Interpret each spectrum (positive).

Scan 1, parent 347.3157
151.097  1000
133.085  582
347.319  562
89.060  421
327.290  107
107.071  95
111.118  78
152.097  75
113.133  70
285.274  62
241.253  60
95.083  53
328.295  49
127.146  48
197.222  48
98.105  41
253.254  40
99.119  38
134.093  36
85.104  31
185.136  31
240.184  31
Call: Main product ions: 151.097 C6H15O4+, 113.133 C8H17+, 107.071 C4H11O3+. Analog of Triethylene Glycol Monododecyl Ether (CCCCCCCCCCCCOCCOCCOCCO); mass difference +28.0313, +C2H4. Ion C20H43O4+, neutral C20H42O4. Treat the relationship as a lead only. Elutes at 445 s.

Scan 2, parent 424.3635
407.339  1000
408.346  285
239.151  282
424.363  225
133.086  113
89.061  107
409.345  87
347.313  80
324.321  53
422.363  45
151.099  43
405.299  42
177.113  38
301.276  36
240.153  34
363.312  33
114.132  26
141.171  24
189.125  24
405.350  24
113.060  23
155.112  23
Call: Composition C22H50NO6+; not identified further. Another ion of the same compound would help confirm this. Elutes at 403 s.

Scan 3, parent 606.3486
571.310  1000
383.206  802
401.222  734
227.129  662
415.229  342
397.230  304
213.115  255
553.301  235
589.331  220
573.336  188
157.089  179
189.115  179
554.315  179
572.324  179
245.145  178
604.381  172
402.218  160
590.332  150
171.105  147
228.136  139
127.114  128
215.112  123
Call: Composition C29H52NO12+; not identified further. Another ion of the same compound would help confirm this. Elutes at 304 s.

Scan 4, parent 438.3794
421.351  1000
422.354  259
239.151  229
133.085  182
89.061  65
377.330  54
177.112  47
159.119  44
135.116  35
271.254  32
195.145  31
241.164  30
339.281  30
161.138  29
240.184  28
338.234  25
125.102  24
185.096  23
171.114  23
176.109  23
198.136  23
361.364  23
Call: Likely formula C23H48O6 ([M+NH4]+, ion C23H52NO6+). Class: Organooxygen compounds. Elutes at 424 s.
Structure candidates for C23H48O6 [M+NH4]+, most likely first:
2-[2-[2-[2-(2-tridecoxyethoxy)ethoxy]ethoxy]ethoxy]ethanol, CCCCCCCCCCCCCOCCOCCOCCOCCOCCO 0.37
CCCCCCCCCCC(C)COCCOCCOCCOCCOCCO (in silico) 0.03
not listed 0.60

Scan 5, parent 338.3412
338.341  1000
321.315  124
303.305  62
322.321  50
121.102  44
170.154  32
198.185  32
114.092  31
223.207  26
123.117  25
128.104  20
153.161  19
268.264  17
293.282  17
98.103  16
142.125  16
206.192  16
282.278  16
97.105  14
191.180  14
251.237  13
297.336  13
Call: Peaks explained: 321.315 C22H41O+, 303.305 C22H39+. Composition C22H44NO+; not identified further. Elutes at 507 s.

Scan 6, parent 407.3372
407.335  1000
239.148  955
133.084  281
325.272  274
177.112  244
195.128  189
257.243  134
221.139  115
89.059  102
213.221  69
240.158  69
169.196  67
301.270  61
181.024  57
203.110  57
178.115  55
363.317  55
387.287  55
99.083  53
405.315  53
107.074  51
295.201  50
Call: Assigned ions: 325.272 C20H37O3+, 239.148 C10H23O6+, 213.221 C14H29O+, 169.196 C12H25+. Likely formula C22H46O6 ([M+H]+, ion C22H47O6+). Class: Organooxygen compounds. Elutes at 403 s.
Structure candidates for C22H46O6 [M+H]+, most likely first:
Laureth-5, CCCCCCCCCCCCOCCOCCOCCOCCOCCO 0.30
CCCCCCCCCC(C)COCCOCCOCCOCCOCCO 0.05
CCCCCCCC(C)CCCOCCOCCOCCOCCOCCO 0.04
not listed 0.61

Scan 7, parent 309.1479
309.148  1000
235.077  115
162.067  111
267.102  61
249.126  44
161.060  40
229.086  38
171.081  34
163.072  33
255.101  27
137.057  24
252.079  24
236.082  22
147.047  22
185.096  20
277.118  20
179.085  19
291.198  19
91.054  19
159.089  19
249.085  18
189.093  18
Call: Fragments: 267.102 C17H15O3+, 249.126 C18H17O+, 235.077 C16H11O2+. Composition C20H21O3+; not identified further. Elutes at 289 s.

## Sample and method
Sample origin: Homo sapiens
Acquired on: maXis
Preparation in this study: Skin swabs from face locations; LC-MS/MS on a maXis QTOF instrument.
Treatment: Colgate facial cleanser
Material: facial skin swab
Time: day 1, 8 hours after first use
Project: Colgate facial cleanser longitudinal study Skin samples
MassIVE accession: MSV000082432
